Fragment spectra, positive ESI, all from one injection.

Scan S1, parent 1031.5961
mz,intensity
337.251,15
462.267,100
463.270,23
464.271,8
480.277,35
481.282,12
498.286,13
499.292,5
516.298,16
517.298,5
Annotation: Composition C52H91N2O14S2+; not identified further. Likely class: Steroids and steroid derivatives. Confidence 1.00. It comes off at 3.8 min.
Ranked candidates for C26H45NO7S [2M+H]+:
Taurocholic acid, CC(CCC(=O)NCCS(=O)(=O)O)C1CCC2C3C(O)CC4CC(O)CCC4(C)C3CC(O)C12C 30%
CC1CC(O)CC2CC(O)C3C(CC(O)C4(C)C(C(C)CCC(=O)NCCS(=O)(=O)O)CCC34)C12 3%
none of these 67%

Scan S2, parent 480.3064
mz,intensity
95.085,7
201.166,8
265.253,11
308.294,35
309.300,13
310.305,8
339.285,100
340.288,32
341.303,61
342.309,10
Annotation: Level 3: LPE 18:1 | C23H46NO7P | [M+H]+. It comes off at 6.3 min.
Peak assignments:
341.303 C21H41O3+
308.294 C20H38NO+
265.253 C18H33O+
95.085 C7H11+

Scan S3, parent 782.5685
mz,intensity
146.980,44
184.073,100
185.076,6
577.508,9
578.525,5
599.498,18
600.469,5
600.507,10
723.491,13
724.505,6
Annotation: Composition C42H82NNaO8P+; not identified further. Likely class: Glycerophospholipids. Confidence 0.97. It comes off at 7.9 min.
Peak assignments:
723.491 C39H73NaO8P+ (C3H9N lost)
146.980 C2H5NaO4P+

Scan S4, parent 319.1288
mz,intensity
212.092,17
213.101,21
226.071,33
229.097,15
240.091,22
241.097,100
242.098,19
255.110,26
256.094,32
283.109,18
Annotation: C16H19N2O5+; most likely C16H18N2O5 as [M+H]+. No structure assigned. Confidence 0.92. It comes off at 3.3 min.
Peak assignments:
283.109 C16H15N2O3+ (2 H2O lost)
256.094 C15H14NO3+ (CH5NO2 lost)
255.110 C12H17NO5+•
241.097 C14H13N2O2+ (C2H6O3 lost)
229.097 C13H13N2O2+ (C3H6O3 lost)
226.071 C10H12NO5+ (C6H7N lost)
213.101 C13H13N2O+
212.092 C10H14NO4+
Ranked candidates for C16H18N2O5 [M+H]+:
C=CC1=C(C)C(O)(C=C2NC(=O)C(CCC(=O)O)=C2C)NC1=O 9%
C=CC1=C(C)C(=O)NC1(O)C=C1NC(=O)C(CCC(=O)O)=C1C 8%
C=CC1=C(C)C(=O)NC1=CC1(O)NC(=O)C(CCC(=O)O)=C1C 5%
none of these 78%

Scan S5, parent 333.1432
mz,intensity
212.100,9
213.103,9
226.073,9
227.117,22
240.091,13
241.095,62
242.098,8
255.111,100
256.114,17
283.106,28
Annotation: C17H21N2O5+; most likely C17H20N2O5 as [M+H]+. No structure assigned. Confidence 0.92. It comes off at 3.8 min.
Peak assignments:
283.106 C16H15N2O3+ (CH6O2 lost)
255.111 C15H15N2O2+ (C2H6O3 lost)
241.095 C14H13N2O2+ (C3H8O3 lost)
227.117 C14H15N2O+

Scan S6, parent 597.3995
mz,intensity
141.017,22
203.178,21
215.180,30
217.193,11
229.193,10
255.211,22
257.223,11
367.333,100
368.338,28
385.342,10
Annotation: C33H57O9+; most likely C33H56O9 as [M+H]+. No structure assigned. Likely class: Steroids and steroid derivatives. Confidence 0.96. It comes off at 5.7 min.
Peak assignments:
385.342 C27H45O+
367.333 C27H43+
257.223 C19H29+
255.211 C19H27+
229.193 C17H25+
217.193 C16H25+
215.180 C16H23+
203.178 C15H23+
141.017 C6H5O4+

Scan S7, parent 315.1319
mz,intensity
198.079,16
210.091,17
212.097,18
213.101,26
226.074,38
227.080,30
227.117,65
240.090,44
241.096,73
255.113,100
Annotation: C17H19N2O4+; most likely C17H18N2O4 as [M+H]+. No structure assigned. Confidence 0.93. It comes off at 4.2 min.
Peak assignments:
255.113 C15H15N2O2+ (C2H4O2 lost)
241.096 C14H13N2O2+ (C3H6O2 lost)
240.090 C14H12N2O2+•
227.117 C14H15N2O+ (C3H4O3 lost)
227.080 C13H11N2O2+ (C4H8O2 lost)
226.074 C13H10N2O2+•
213.101 C13H13N2O+
210.091 C14H12NO+
198.079 C12H10N2O+•

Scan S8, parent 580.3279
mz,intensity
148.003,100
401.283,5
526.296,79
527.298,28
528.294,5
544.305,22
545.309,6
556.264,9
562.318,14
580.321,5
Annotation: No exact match. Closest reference: (((3a,7a,14a)-3,7,14-trihydroxy-24-oxocholan-24-yl)amino)ethanesulfonic acid, CC(CCC(=O)NCCS(=O)(=O)O)C1CCC2(O)C3C(O)CC4CC(O)CCC4(C)C3CCC12C ([M+Na]+ 538.2809), shifted by +42.0470 (+C3H6). Ion C29H51NNaO7S+, neutral C29H51NO7S. The link is tentative. It comes off at 4.9 min.
Peak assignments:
580.321 precursor
562.318 C29H49NNaO6S+ (H2O lost)

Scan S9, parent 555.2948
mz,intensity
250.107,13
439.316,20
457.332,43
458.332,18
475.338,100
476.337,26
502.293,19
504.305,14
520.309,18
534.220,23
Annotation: C27H48NaO8S+; most likely C27H48O8S as [M+Na]+. No structure assigned. Likely class: Steroids and steroid derivatives. Confidence 0.94. It comes off at 4.9 min.
Peak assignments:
475.338 C27H48NaO5+ (SO3 lost)
458.332 C27H47NaO4+•

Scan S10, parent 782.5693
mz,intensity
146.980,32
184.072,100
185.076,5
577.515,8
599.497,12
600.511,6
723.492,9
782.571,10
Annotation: Composition C42H82NNaO8P+; not identified further. Likely class: Glycerophospholipids. Confidence 0.97. It comes off at 7.9 min.
Peak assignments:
782.571 precursor
723.492 C39H73NaO8P+ (C3H9N lost)
146.980 C2H5NaO4P+

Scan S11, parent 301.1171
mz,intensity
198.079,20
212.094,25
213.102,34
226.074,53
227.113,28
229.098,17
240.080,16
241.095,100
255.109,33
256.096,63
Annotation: Composition C16H17N2O4+; not identified further. Confidence 1.00. It comes off at 3.3 min.
Peak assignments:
256.096 C15H14NO3+ (CH3NO lost)
241.095 C14H13N2O2+ (C2H4O2 lost)
229.098 C13H13N2O2+ (C3H4O2 lost)
226.074 C13H10N2O2+•
213.102 C13H13N2O+ (C3H4O3 lost)
212.094 C13H12N2O+•
198.079 C12H10N2O+•
Ranked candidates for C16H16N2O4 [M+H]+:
C=CC1=C(C)C(=CC2=NC(=O)C(CCC(=O)O)=C2C)NC1=O 14%
CCc1cc(=O)n(C)c2c1C(=O)C1=C(NC(O)C=C1C)C2=O 4%
none of these 82%

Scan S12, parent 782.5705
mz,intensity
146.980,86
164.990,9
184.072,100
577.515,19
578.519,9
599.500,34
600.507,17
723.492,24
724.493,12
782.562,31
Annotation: Composition C42H82NNaO8P+; not identified further. Likely class: Glycerophospholipids. Confidence 1.00. It comes off at 8.0 min.
Peak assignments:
782.562 precursor
723.492 C39H73NaO8P+ (C3H9N lost)
146.980 C2H5NaO4P+

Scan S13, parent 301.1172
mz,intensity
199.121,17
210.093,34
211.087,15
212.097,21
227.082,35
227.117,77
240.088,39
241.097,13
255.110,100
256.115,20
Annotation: C16H17N2O4+; most likely C16H16N2O4 as [M+H]+. No structure assigned. Confidence 0.81. It comes off at 3.6 min.
Peak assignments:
255.110 C15H15N2O2+ (CH2O2 lost)
241.097 C14H13N2O2+ (C2H4O2 lost)
240.088 C14H12N2O2+•
227.117 C14H15N2O+ (C2H2O3 lost)
227.082 C13H11N2O2+ (C3H6O2 lost)
211.087 C13H11N2O+ (C3H6O3 lost)
199.121 C13H15N2+

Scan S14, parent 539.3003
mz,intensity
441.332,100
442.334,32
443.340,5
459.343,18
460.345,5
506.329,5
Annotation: C27H48NaO7S+; most likely C27H48O7S as [M+Na]+. No structure assigned. Likely class: Steroids and steroid derivatives. Confidence 0.99. It comes off at 5.4 min.
Peak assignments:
459.343 C27H48NaO4+ (SO3 lost)
441.332 C27H46NaO3+ (H2O4S lost)

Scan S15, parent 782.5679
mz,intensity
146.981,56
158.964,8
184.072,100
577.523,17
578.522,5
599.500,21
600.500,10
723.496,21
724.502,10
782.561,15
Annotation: Composition C42H82NNaO8P+; not identified further. Likely class: Glycerophospholipids. Confidence 0.97. It comes off at 9.1 min.
Peak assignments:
782.561 precursor
577.523 C40H67NO+•
146.981 C2H5NaO4P+

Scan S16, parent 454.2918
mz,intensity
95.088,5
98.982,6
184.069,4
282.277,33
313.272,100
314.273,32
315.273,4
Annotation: Fragments are those of a lysophosphatidylethanolamine. Mass fits LPE 16:0, C21H44NO7P, as [M+H]+. It comes off at 5.9 min.
Peak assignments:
313.272 C19H37O3+
282.277 C18H36NO+

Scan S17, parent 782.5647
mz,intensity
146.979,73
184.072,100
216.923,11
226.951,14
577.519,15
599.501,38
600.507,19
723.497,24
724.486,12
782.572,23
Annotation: Composition C42H82NNaO8P+; not identified further. Likely class: Glycerophospholipids. Confidence 0.97. It comes off at 9.1 min.
Peak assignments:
782.572 precursor
724.486 C38H72NNaO8P+ (C4H10 lost)

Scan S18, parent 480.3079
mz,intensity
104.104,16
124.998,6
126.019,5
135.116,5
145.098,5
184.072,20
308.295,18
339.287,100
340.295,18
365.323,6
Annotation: Composition C23H47NO7P+; not identified further. Likely class: Glycerophospholipids. Confidence 1.00. It comes off at 6.0 min.
Peak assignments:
339.287 C21H39O3+
308.295 C20H38NO+
184.072 C5H15NO4P+
135.116 C10H15+

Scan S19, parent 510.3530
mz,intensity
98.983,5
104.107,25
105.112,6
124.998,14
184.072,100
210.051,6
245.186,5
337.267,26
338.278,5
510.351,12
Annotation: [M+H]+ of LPC 17:0, C25H52NO7P (rule-based lipid annotation). It comes off at 6.2 min.
Peak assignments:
510.351 precursor
338.278 C17H41NO3P+
210.051 C6H13NO5P+
184.072 C5H15NO4P+
124.998 C2H6O4P+
104.107 C5H14NO+
98.983 H4O4P+

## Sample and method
Source given for the study: animalia
Mass spectrometer: maXis
Preparation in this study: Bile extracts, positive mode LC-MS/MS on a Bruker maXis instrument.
Method: positive mode LC-MS/MS, maXis
Material: bile
Dataset: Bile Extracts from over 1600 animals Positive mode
Tags: Bile Acids, Animals, Bile Salts
Repository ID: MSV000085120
